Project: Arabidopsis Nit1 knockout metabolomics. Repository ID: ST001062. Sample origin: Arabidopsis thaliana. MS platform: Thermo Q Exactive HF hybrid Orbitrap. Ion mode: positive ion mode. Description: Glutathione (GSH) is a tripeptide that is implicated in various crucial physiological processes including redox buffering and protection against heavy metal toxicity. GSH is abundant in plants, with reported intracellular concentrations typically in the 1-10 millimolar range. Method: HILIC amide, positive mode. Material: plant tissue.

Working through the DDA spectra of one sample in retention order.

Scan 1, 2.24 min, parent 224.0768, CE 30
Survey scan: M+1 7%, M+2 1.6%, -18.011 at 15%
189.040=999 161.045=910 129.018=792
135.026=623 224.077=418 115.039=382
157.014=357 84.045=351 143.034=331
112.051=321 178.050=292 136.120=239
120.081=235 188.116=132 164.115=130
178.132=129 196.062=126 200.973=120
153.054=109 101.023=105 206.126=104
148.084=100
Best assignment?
The ion is C7H14NO7+.
Fragment ions: m/z 101.023 C4H5O3+; m/z 115.039 C5H7O3+; m/z 129.018 C5H5O4+ loss of C2H9NO3; m/z 143.034 C6H7O4+ loss of CH7NO3; m/z 157.014 C6H5O5+ loss of CH9NO2; m/z 161.045 C6H9O5+ loss of CH5NO2; m/z 189.040 C7H9O6+ loss of H2O + NH3; m/z 224.077 C7H14NO7+ precursor

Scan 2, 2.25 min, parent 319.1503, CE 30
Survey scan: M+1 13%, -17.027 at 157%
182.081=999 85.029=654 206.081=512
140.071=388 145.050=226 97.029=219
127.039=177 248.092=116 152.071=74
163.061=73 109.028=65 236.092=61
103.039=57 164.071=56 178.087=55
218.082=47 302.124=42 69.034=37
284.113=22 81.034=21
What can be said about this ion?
C13H23N2O7+; most likely C13H19NO7 as [M+NH4]+. No structure assigned.
Possible structures for C13H19NO7 [M+NH4]+ (probability): CCC1=C(C)C(=O)N(C2OC(CO)C(O)C(O)C2O)C1=O (0.41); other (0.59)
Fragment ions: m/z 85.029 C4H5O2+; m/z 97.029 C5H5O2+; m/z 103.039 C4H7O3+; m/z 109.028 C6H5O2+; m/z 127.039 C6H7O3+; m/z 140.071 C7H10NO2+; m/z 145.050 C6H9O4+; m/z 152.071 C8H10NO2+; m/z 163.061 C6H11O5+; m/z 164.071 C9H10NO2+; m/z 178.087 C10H12NO2+; m/z 182.081 C9H12NO3+; m/z 206.081 C11H12NO3+; m/z 218.082 C12H12NO3+; m/z 236.092 C12H14NO4+ loss of CH9NO3; m/z 248.092 C13H14NO4+ loss of H9NO3; m/z 302.124 C13H20NO7+ loss of NH3

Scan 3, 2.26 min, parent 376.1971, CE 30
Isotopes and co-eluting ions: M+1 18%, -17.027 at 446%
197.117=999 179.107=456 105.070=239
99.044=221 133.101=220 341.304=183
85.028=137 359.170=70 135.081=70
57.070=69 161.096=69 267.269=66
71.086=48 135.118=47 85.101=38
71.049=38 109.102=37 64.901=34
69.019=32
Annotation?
The ion is C17H30NO8+.
Fragment ions: m/z 57.070 C4H9+; m/z 71.086 C5H11+; m/z 85.028 C4H5O2+; m/z 99.044 C5H7O2+; m/z 105.070 C8H9+; m/z 133.101 C10H13+; m/z 135.081 C9H11O+; m/z 135.118 C10H15+; m/z 161.096 C11H13O+; m/z 179.107 C11H15O2+; m/z 197.117 C11H17O3+; m/z 359.170 C17H27O8+ loss of NH3

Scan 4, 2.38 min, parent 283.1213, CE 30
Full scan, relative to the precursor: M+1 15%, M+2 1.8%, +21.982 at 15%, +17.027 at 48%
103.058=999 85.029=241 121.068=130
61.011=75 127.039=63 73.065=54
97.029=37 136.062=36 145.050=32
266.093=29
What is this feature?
C11H23O6S+; most likely C11H22O6S as [M+H]+. No structure assigned.
Possible structures for C11H22O6S [M+H]+ (probability): CSCCCCOC1OC(CO)C(O)C(O)C1O (in silico) (0.12); other (0.88)
Fragment ions: m/z 61.011 C2H5S+; m/z 73.065 C4H9O+; m/z 85.029 C4H5O2+; m/z 103.058 C5H11S+; m/z 121.068 C5H13OS+; m/z 127.039 C6H7O3+

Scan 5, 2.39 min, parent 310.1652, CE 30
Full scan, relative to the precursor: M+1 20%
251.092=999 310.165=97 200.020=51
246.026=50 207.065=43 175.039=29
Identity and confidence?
C16H24NO5, seen as [M]+; assigned to Sinapine, COc1cc(C=CC(=O)OCC[N+](C)(C)C)cc(OC)c1O. Class: Cinnamic acids and derivatives.
Possible structures for C16H24NO5 [M]+ (probability): Sinapine, COc1cc(C=CC(=O)OCC[N+](C)(C)C)cc(OC)c1O (0.94); other (0.06)
Fragment ions: m/z 207.065 C11H11O4+; m/z 251.092 C13H15O5+ loss of C3H9N; m/z 310.165 C16H24NO5+ precursor
